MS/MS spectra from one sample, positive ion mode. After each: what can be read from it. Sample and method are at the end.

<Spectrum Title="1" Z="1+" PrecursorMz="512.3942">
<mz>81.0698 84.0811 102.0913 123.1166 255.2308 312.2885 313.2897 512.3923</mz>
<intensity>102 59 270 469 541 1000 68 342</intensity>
<ion>"C6H9+" "C5H10N+" "C5H12NO+" "C9H15+" "C16H31O2+" "C19H38NO2+" "" "precursor"</ion>
</Spectrum>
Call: Ion formula probably C29H54NO6+. Retention 395 s.

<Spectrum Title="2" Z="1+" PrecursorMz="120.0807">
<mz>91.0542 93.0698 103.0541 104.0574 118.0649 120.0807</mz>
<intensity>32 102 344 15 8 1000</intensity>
<ion>"C7H7+" "C7H9+" "C8H7+" "" "" "precursor"</ion>
</Spectrum>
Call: Composition C8H10N+; not identified further. Retention 30 s.

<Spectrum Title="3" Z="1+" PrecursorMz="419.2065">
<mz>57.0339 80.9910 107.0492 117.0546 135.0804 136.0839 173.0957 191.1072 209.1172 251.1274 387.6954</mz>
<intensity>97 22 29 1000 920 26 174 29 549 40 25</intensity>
<ion>"C3H5O+" "" "" "C5H9O3+" "C9H11O+" "" "C12H13O+" "" "C12H17O3+" "" ""</ion>
</Spectrum>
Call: C23H31O7+; most likely C23H30O7 as [M+H]+. No structure assigned. Retention 273 s.
Ranked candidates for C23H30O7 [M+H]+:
  CC(=O)OCC(O)COc1ccc(C(C)(C)c2ccc(OCC(O)CO)cc2)cc1 (in silico) 14%
  CC(=O)OC(CO)COc1ccc(C(C)(C)c2ccc(OCC(O)CO)cc2)cc1 (in silico) 5%
  something else 81%

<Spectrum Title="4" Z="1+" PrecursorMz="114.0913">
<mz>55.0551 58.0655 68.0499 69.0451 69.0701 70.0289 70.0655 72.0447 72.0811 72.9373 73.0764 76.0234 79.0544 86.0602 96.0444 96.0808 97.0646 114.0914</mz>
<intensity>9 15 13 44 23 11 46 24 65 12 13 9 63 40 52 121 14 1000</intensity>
<ion>"C4H7+" "C3H8N+" "C4H6N+" "" "C5H9+" "C3H4NO+" "C4H8N+" "C3H6NO+" "C4H10N+" "" "" "" "C6H7+" "C4H8NO+" "" "C6H10N+" "C6H9O+" "precursor"</ion>
</Spectrum>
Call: Composition C6H12NO+; not identified further. Retention 703 s.

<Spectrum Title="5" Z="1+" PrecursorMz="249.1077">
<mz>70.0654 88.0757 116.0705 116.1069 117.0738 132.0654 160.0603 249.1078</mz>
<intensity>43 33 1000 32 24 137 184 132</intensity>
<ion>"C4H8N+" "C4H10NO+" "C5H10NO2+" "" "" "C5H10NO3+" "C6H10NO4+" "precursor"</ion>
</Spectrum>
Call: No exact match. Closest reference: EDTA, O=C(O)CN(CCN(CC(=O)O)CC(=O)O)CC(=O)O ([M+H]+ 293.0979), shifted by -43.9898 (-CO2). Likely C9H16N2O6, observed as [M+H]+. The scaffold is a hypothesis. Retention 21 s.

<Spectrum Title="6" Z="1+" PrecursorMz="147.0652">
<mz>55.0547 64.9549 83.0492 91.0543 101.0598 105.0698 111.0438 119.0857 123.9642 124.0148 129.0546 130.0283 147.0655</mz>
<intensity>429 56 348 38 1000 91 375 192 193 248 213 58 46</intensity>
<ion>"C4H7+" "" "C5H7O+" "" "C5H9O2+" "" "C6H7O2+" "" "" "" "C6H9O3+" "" "precursor"</ion>
</Spectrum>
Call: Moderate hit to adipic acid, O=C(O)CCCCC(=O)O; C6H10O4 as [M+H]+. The formula is firmer than the structure. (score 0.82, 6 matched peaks). Retention 261 s.

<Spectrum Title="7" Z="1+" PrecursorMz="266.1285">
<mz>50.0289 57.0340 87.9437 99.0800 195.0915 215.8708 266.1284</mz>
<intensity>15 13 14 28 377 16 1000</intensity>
<ion>"" "" "" "C6H11O+" "C13H11N2+" "" "precursor"</ion>
</Spectrum>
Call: C16H16N3O+; most likely C16H15N3O as [M+H]+. No structure assigned. Retention 144 s.

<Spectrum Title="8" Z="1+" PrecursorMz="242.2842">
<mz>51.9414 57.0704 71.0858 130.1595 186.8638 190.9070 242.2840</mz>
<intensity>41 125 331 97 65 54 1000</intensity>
<ion>"" "C4H9+" "C5H11+" "C8H20N+" "" "" "precursor"</ion>
</Spectrum>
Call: Composition C16H36N+; not identified further. Retention 321 s.

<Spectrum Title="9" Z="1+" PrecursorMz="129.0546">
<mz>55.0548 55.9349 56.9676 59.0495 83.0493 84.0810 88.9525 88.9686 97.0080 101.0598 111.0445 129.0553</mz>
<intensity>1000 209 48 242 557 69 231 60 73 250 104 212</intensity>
<ion>"C4H7+" "" "" "C3H7O+" "C5H7O+" "" "" "" "" "C5H9O2+" "C6H7O2+" "precursor"</ion>
</Spectrum>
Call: Composition C6H9O3+; not identified further. Possibly formed in the source. Retention 236 s.

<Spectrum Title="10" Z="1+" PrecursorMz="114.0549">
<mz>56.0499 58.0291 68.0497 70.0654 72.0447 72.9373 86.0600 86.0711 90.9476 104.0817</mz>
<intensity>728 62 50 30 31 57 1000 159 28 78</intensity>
<ion>"C3H6N+" "C2H4NO+" "C4H6N+" "" "" "" "C4H8NO+" "" "" ""</ion>
</Spectrum>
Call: Composition C5H8NO2+; not identified further. Retention 23 s.

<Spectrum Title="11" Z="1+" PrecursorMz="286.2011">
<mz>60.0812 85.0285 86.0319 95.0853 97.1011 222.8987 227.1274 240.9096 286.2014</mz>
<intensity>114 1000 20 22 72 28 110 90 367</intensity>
<ion>"C3H10N+" "C4H5O2+" "" "" "C7H13+" "" "C12H19O4+" "" "precursor"</ion>
</Spectrum>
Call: Fragments are those of a acylcarnitine. Mass fits CAR 8:1, C15H27NO4, as [M+H]+. Retention 204 s.

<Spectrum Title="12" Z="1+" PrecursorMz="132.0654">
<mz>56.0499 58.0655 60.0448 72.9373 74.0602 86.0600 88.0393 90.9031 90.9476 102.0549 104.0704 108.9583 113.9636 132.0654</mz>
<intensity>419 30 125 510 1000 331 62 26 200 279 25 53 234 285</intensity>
<ion>"C3H6N+" "" "C2H6NO+" "" "C3H8NO+" "C4H8NO+" "C3H6NO2+" "" "" "C4H8NO2+" "" "" "" "precursor"</ion>
</Spectrum>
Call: Composition C5H10NO3+; not identified further. Retention 45 s.

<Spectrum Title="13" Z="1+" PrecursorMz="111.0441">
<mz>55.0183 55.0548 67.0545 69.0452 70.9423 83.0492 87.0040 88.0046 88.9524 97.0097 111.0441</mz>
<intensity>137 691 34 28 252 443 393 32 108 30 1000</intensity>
<ion>"C3H3O+" "C4H7+" "C5H7+" "" "" "C5H7O+" "" "" "" "" "precursor"</ion>
</Spectrum>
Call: Composition C6H7O2+; not identified further. Possibly formed in the source. Retention 260 s.

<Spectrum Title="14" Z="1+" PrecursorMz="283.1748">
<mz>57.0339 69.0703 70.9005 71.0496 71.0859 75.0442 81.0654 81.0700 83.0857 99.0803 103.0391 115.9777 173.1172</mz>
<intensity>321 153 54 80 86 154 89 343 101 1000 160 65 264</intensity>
<ion>"C3H5O+" "C5H9+" "" "C4H7O+" "C5H11+" "C3H7O2+" "" "C6H9+" "C6H11+" "C6H11O+" "C4H7O3+" "" "C9H17O3+"</ion>
</Spectrum>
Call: C12H27O7+; most likely C12H26O7 as [M+H]+. No structure assigned. Retention 65 s.
Ranked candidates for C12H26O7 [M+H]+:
  CCC(CO)(COCC(O)CO)COCC(O)CO 47%
  CCC(CO)(COC(CO)CO)COC(CO)CO (in silico) 4%
  something else 49%

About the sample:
Organism or sample type: Homo sapiens
Acquired on: Q Exactive
This injection: extract: methanol-water (4:1); clinical group: sleep deprivation; material: blood plasma; sampling clock time: 17:20; method: C18 positive mode Q Exactive; time: Visit1
Dataset: ONR Primary - Human-Plasma
Keywords: GNPS, metabolomics, sleep, humans
Repository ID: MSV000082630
